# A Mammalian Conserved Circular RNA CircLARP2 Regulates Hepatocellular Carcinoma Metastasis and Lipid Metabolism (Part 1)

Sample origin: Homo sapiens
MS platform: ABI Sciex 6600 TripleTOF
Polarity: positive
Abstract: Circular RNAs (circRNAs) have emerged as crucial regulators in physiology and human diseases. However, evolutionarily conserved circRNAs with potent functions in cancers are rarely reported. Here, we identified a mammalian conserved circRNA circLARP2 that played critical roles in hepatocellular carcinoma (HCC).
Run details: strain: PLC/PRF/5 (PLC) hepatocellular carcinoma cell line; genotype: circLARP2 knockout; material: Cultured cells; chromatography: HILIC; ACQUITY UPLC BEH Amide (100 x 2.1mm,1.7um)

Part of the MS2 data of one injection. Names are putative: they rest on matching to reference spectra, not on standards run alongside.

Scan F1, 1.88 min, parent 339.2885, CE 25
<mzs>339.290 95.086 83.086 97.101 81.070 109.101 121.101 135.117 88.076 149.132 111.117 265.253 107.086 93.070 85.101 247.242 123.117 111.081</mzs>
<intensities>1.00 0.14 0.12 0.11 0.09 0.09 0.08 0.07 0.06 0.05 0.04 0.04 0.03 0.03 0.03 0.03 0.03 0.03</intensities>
The ion is C21H39O3+. Possibly formed in the source.
Assigned peaks: 339.290 = C21H39O3+ precursor; 265.253 = C18H33O+; 247.242 = C18H31+; 149.132 = C11H17+; 135.117 = C10H15+; 123.117 = C9H15+; 121.101 = C9H13+; 111.117 = C8H15+; 111.081 = C7H11O+; 109.101 = C8H13+; 107.086 = C8H11+; 97.101 = C7H13+; 95.086 = C7H11+; 93.070 = C7H9+; 85.101 = C6H13+; 83.086 = C6H11+; 81.070 = C6H9+

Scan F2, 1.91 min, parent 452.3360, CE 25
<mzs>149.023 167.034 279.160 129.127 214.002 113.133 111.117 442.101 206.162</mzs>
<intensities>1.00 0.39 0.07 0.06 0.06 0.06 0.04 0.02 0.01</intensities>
Ion C26H46NO5+, likely [M+NH4]+ of C26H42O5; structure open. Class: Benzene and substituted derivatives.
Assigned peaks: 279.160 = C16H23O4+; 167.034 = C8H7O4+; 149.023 = C8H5O3+; 129.127 = C8H17O+; 113.133 = C8H17+

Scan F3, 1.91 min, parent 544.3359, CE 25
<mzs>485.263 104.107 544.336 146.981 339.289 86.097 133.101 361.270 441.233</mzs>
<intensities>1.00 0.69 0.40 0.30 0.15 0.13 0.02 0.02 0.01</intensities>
C26H52NO7P, seen as [M+Na]+: LPC 18:1.
Assigned peaks: 544.336 = C26H52NNaO7P+ precursor; 485.263 = C23H43NaO7P+; 339.289 = C21H39O3+; 146.981 = C2H5NaO4P+; 104.107 = C5H14NO+; 86.097 = C5H12N+

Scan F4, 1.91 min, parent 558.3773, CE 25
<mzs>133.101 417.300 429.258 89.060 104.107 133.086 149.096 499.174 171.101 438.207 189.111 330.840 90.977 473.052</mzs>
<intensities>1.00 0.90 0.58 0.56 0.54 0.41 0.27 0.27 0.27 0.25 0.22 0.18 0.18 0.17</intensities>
The ion is C33H52NO6+.
Assigned peaks: 417.300 = C26H41O4+; 171.101 = C9H15O3+; 149.096 = C10H13O+; 133.101 = C10H13+; 104.107 = C5H14NO+

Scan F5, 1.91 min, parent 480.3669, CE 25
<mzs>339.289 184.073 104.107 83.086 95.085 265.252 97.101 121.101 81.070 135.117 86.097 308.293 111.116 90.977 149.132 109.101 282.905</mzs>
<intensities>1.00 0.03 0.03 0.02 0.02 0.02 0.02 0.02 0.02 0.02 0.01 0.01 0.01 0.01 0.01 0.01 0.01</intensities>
Best ion formula, uncertain: C28H50NO5+.
Assigned peaks: 339.289 = C21H39O3+

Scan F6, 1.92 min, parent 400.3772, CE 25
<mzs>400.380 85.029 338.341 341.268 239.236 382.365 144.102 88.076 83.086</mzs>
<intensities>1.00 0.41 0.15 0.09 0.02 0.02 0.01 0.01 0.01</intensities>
The ion is C24H50NO3+.
Assigned peaks: 400.380 = C24H50NO3+ precursor; 85.029 = C4H5O2+

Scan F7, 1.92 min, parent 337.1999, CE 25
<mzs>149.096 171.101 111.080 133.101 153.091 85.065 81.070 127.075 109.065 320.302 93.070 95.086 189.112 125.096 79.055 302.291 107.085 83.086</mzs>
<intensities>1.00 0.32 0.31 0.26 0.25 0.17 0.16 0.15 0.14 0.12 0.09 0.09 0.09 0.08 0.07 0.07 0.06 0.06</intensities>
The ion is C19H29O5+. Possibly formed in the source.
Assigned peaks: 189.112 = C9H17O4+; 171.101 = C9H15O3+; 153.091 = C9H13O2+; 149.096 = C10H13O+; 133.101 = C10H13+; 127.075 = C7H11O2+; 125.096 = C8H13O+; 111.080 = C7H11O+; 109.065 = C7H9O+; 107.085 = C8H11+; 95.086 = C7H11+; 93.070 = C7H9+; 85.065 = C5H9O+; 83.086 = C6H11+; 81.070 = C6H9+; 79.055 = C6H7+

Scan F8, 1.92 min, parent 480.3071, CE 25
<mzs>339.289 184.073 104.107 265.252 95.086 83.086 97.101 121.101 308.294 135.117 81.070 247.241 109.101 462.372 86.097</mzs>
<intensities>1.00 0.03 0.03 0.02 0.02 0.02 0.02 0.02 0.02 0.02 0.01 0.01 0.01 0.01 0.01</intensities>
Lipid: LPE 18:1 (C23H46NO7P, [M+H]+). Double-bond position and branching are not determined.
Assigned peaks: 339.289 = C21H39O3+
